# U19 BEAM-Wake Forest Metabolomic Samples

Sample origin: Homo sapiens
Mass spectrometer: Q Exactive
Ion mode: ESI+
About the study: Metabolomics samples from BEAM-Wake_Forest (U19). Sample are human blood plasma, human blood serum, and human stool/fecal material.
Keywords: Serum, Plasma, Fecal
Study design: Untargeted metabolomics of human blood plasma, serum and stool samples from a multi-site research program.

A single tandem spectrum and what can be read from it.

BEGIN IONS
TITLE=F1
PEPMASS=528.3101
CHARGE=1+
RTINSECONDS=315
59.0496 61 C3H7O+
62.0605 66 C2H8NO+
67.0546 18 C5H7+
79.0544 19 C6H7+
81.0701 25 C6H9+
87.0442 19 C4H7O2+
89.0598 100
93.0699 30 C7H9+
107.0857 15 C8H11+
119.0859 19 C9H11+
131.0859 17 C10H11+
133.0863 35
387.2899 69 C25H39O3+
388.2929 17
END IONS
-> Lipid: LPE 22:5 (C27H46NO7P, [M+H]+).
